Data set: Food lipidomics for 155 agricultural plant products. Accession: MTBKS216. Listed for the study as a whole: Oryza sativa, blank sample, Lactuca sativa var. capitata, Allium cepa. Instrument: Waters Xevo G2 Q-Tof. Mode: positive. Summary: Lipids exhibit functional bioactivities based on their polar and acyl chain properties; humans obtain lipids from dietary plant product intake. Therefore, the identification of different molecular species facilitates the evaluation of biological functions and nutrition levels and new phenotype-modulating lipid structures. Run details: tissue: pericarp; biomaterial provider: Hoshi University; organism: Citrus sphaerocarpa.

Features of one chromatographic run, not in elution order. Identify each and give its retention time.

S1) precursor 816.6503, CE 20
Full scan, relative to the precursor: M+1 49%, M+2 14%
# Tall (> 20 %)
655.5997 / 654.5990 [C40H80NO5+ loss of C6H10O5] / 636.5901 [C40H78NO4+ loss of C6H12O6] / 262.2560
# Medium (5–20 %)
637.5986 / 637.5752 [C40H77O5+ loss of C6H13NO5] / 618.5829 [C40H76NO3+ loss of C6H14O7] / 298.2720 [C18H36NO2+] / 280.2584 / 262.2456
Annotation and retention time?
C46H90NO10+; most likely C46H89NO10 as [M+H]+. No structure assigned. Likely class: Sphingolipids. (p = 0.95). RT 4.8 min.

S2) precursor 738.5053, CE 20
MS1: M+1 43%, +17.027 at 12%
# Tall (> 20 %)
598.4899 / 597.4872 [C39H65O4+ loss of C2H8NO4P]
# Medium (5–20 %)
599.4888
What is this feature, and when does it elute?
Level 3: PE 36:5 | C41H72NO8P | [M+H]+. RT 3.8 min.

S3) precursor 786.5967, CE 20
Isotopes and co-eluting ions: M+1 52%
# Tall (> 20 %)
786.5913 / 184.0738 [C5H15NO4P+]
What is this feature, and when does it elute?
[M+H]+ of PC 36:2, C44H84NO8P (rule-based lipid annotation). RT 4.6 min.

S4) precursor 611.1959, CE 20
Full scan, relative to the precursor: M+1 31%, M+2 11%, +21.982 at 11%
# Tall (> 20 %)
303.0856 [C16H15O6+] / 153.0193 [C7H5O4+]
# Medium (5–20 %)
304.0882 / 281.0623 / 263.0534 [C13H11O6+] / 195.0276 [C9H7O5+] / 177.0553 [C10H9O3+] / 153.0120 / 129.0535 [C6H9O3+]
# Short (≤ 5 %)
413.1185
Annotation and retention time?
Tentative: Neohesperidin (C28H34O15, [M+H]+), COc1ccc(C2CC(=O)c3c(O)cc(OC4OC(CO)C(O)C(O)C4OC4OC(C)C(O)C(O)C4O)cc3O2)cc1O, or a close isomer. Alternative with the same formula: 7-[(2-O-alpha-L-Rhamnopyranosyl-beta-D-glucopyranosyl)oxy]-4',5-dihydroxy-3'-methoxyflavanone (COc1cc(C2CC(=O)c3c(O)cc(OC4OC(CO)C(O)C(O)C4OC4OC(C)C(O)C(O)C4O)cc3O2)ccc1O). Class: Phenylpropanoids and polyketides > Flavonoids. RT 0.2 min.

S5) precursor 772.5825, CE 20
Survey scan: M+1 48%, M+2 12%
# Tall (> 20 %)
772.5765 [precursor] / 184.0733 [C5H15NO4P+]
# Short (≤ 5 %)
185.0822 [C9H13O4+] / 185.0737
Identity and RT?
C43H83NO8P+; most likely C43H82NO8P as [M+H]+. No structure assigned. Likely class: Glycerophospholipids. (p = 0.99). RT 4.4 min.

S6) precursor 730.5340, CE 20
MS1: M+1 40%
# Tall (> 20 %)
590.5280 / 589.5237 / 589.4922
# Medium (5–20 %)
591.5390 / 590.4996 / 184.0744
# Short (≤ 5 %)
603.5497 / 306.2776 [C20H36NO+] / 109.1043
Annotation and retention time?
Level 3: PE 35:2 | C40H76NO8P | [M+H]+. RT 4.4 min.

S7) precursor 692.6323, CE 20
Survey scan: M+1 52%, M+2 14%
# Tall (> 20 %)
398.3848 / 397.3820 [C29H49+]
# Medium (5–20 %)
395.3673 [C29H47+] / 215.1782 [C16H23+] / 175.1487 [C13H19+] / 161.1323 [C12H17+] / 149.1315 [C11H17+] / 147.1147 / 135.1167 [C10H15+] / 121.0996
Identity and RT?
C47H82NO2+; most likely C47H78O2 as [M+NH4]+. No structure assigned. Likely class: Steroids and steroid derivatives. (p = 0.95). RT 8.9 min.
Structure candidates for C47H78O2 [M+NH4]+, most likely first: CCCCCC=CCC=CCC=CCCCCC(=O)OC1CCC2(C)C(=CCC3C2CCC2(C)C(C(C)CCC(CC)C(C)C)CCC32)C1, p=46% | none of these, p=54%

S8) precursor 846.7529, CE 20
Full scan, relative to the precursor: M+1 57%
# Tall (> 20 %)
574.4886 / 573.4777 [C36H63NO4+•] / 551.5002 [C35H67O4+] / 261.2268
# Medium (5–20 %)
846.7451 [precursor] / 575.5031 [C37H67O4+] / 552.5142 / 317.2561 / 264.2446 / 261.2175
Which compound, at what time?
Ion formula C53H100NO6+; adduct and structure open. Likely class: Glycerolipids. (p = 0.99). RT 8.2 min.

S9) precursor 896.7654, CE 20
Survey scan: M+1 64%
# Tall (> 20 %)
896.7653 [precursor] / 601.5113 / 600.5013 / 599.4993 [C39H67O4+] / 597.4892 [C39H65O4+]
# Medium (5–20 %)
880.7426 [C56H98NO6+ loss of CH4] / 879.7388 [C57H99O6+ loss of NH3] / 602.5230 [C39H70O4+•] / 600.5259 / 598.4915
Identity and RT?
Ion formula C57H102NO6+; adduct and structure open. Likely class: Glycerolipids. (p = 1.00). RT 8.0 min.

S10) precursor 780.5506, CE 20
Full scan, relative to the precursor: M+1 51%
# Tall (> 20 %)
780.5506 [precursor] / 184.0735 [C5H15NO4P+]
# Medium (5–20 %)
185.0761
What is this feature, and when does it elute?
C44H79NO8P+; most likely C44H78NO8P as [M+H]+. No structure assigned. Likely class: Glycerophospholipids. (p = 0.99). RT 3.8 min.

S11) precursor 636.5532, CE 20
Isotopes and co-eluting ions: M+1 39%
# Tall (> 20 %)
601.5162 [C39H69O4+ loss of H2O + NH3] / 340.2944 / 339.2918 [C24H37N+•] / 337.2739 [C21H37O3+] / 109.1026
# Medium (5–20 %)
602.5258 [C39H70O4+•] / 602.5009 / 338.2849 [C24H36N+] / 338.2595 [C24H34O+•] / 113.0981
Which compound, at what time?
Ion formula C39H74NO5+; adduct and structure open. Likely class: Glycerolipids. (p = 1.00). RT 5.1 min.

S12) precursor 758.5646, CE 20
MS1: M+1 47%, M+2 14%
# Tall (> 20 %)
758.5705 [precursor] / 184.0734 [C5H15NO4P+]
# Medium (5–20 %)
185.0765
Which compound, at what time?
C42H81NO8P+; most likely C42H80NO8P as [M+H]+. No structure assigned. Likely class: Glycerophospholipids. (p = 0.93). RT 4.2 min.

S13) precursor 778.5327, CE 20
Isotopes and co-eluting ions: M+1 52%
# Tall (> 20 %)
778.5350 [precursor] / 184.0735 [C5H15NO4P+]
# Medium (5–20 %)
185.0773
Annotation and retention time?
C44H77NO8P+; most likely C44H76NO8P as [M+H]+. No structure assigned. Likely class: Glycerophospholipids. (p = 0.96). RT 3.6 min.

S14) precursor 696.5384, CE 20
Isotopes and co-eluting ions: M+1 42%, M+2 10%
# Tall (> 20 %)
696.5435 [precursor] / 516.4735 / 262.2532 [C18H32N+]
# Medium (5–20 %)
534.4869 [C34H64NO3+ loss of C6H10O5] / 518.4926 [C34H64NO2+ loss of C6H10O6] / 517.4900 / 517.4598 [C34H61O3+ loss of C6H13NO5] / 280.2600 / 263.2561 / 135.1182
What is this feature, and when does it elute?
Ion formula C40H74NO8+; adduct and structure open. Likely class: Sphingolipids. (p = 1.00). RT 3.8 min.

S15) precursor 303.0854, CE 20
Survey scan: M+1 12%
# Tall (> 20 %)
203.0349 [C11H7O4+ loss of C5H8O2] / 177.0585 / 153.0183 [C7H5O4+ loss of C9H10O2] / 147.0436 [C9H7O2+ loss of C7H8O4]
# Medium (5–20 %)
219.0587 / 204.0405 / 159.0484 / 153.0057 / 145.0262 / 117.0331 [C8H5O+ loss of C8H10O5]
What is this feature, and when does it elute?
Ion formula C16H15O6+; adduct and structure open. Likely class: Coumarins and derivatives. (p = 0.96). RT 0.3 min.

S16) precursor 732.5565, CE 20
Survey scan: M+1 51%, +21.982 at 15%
# Tall (> 20 %)
571.5059 [C38H67O3+ loss of C2H11NO7] / 570.5085 [C34H68NO5+ loss of C6H10O5] / 553.4984 [C38H65O2+ loss of C2H13NO8] / 552.4982 [C34H66NO4+ loss of C6H12O6] / 280.2649 [C18H34NO+] / 262.2514 [C18H32N+]
# Medium (5–20 %)
571.5261 [C35H71O5+ loss of C5H7NO5] / 535.4865 [C38H63O+ loss of C2H15NO9] / 534.4940 / 272.2557
Identity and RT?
C40H78NO10+; most likely C40H77NO10 as [M+H]+. No structure assigned. Likely class: Sphingolipids. (p = 0.96). RT 3.7 min.

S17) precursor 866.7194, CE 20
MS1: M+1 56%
# Tall (> 20 %)
866.7143 [precursor] / 595.4752 [C39H63O4+] / 572.4661 [C36H62NO4+] / 571.4727 [C37H63O4+] / 154.1254
# Medium (5–20 %)
849.6834 / 597.4824 / 596.4518 / 573.4804 / 135.1141
Annotation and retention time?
Ion formula C55H96NO6+; adduct and structure open. Likely class: Glycerolipids. (p = 0.98). RT 7.3 min.

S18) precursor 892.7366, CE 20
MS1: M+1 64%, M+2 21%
# Tall (> 20 %)
892.7360 [precursor] / 598.4879 / 597.4845 [C39H65O4+] / 596.4704 [C38H62NO4+] / 595.4703 [C39H63O4+]
# Medium (5–20 %)
876.7186 [C57H96O6+•] / 875.7137 [C57H95O6+ loss of NH3] / 599.4928 / 261.2225 [C18H29O+] / 121.0996
Which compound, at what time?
Ion formula C57H98NO6+; adduct and structure open. Likely class: Glycerolipids. (p = 0.99). RT 7.4 min.

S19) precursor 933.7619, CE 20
# Tall (> 20 %)
931.7720 / 875.7397 [C57H97NO5+•] / 826.8657 / 669.1215 / 635.5131 [C41H67N2O3+] / 517.1826 / 387.3633 [C27H47O+] / 256.2172 [C19H28+•] / 248.1197 [C18H16O+•] / 189.1572
Identity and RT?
Ion formula C59H101N2O6+; adduct and structure open. Another ion of the same compound would help confirm this. (p = 0.92). RT 7.5 min.

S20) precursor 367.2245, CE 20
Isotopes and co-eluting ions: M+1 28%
# Tall (> 20 %)
175.0394 [C10H7O3+ loss of C14H24]
# Medium (5–20 %)
176.0425 / 147.0435 [C9H7O2+]
# Short (≤ 5 %)
231.0999
Identity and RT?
Putatively O-geranylosthenol (C24H30O3, [M+H]+): CC(C)=CCCC(C)=CCOc1ccc2ccc(=O)oc2c1CC=C(C)C. RT 2.4 min.

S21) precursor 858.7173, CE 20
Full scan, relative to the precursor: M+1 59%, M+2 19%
# Tall (> 20 %)
398.3846 / 397.3822 [C29H49+]
# Medium (5–20 %)
373.2880 [C28H37+] / 147.1164 [C11H15+]
# Short (≤ 5 %)
175.1511
Annotation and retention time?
[M+NH4]+ of C53H92O7: Sitoindoside II, CCCCCCCCC=CCCCCCCCC(=O)OCC1OC(OC2CCC3(C)C(=CCC4C3CCC3(C)C(C(C)CCC(CC)C(C)C)CCC43)C2)C(O)C(O)C1O, or an isomer much like it. Likely class: Steroids and steroid derivatives. (p = 0.95). RT 6.3 min.
Structure candidates for C53H92O7 [M+NH4]+, most likely first: Sitoindoside II, CCCCCCCCC=CCCCCCCCC(=O)OCC1OC(OC2CCC3(C)C(=CCC4C3CCC3(C)C(C(C)CCC(CC)C(C)C)CCC43)C2)C(O)C(O)C1O, p=39% | none of these, p=61%

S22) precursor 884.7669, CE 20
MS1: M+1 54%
# Tall (> 20 %)
884.7654 [precursor] / 597.4902 [C39H65O4+] / 590.5274 [C38H70O4+•] / 589.5208 [C38H69O4+] / 588.4905 / 587.5070 [C38H67O4+]
# Medium (5–20 %)
869.7320 / 868.7541 [C56H100O6+•] / 867.7360 / 598.4881
What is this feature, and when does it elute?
[M+NH4]+ of TG 53:5, C56H98O6 (rule-based lipid annotation). RT 8.2 min.
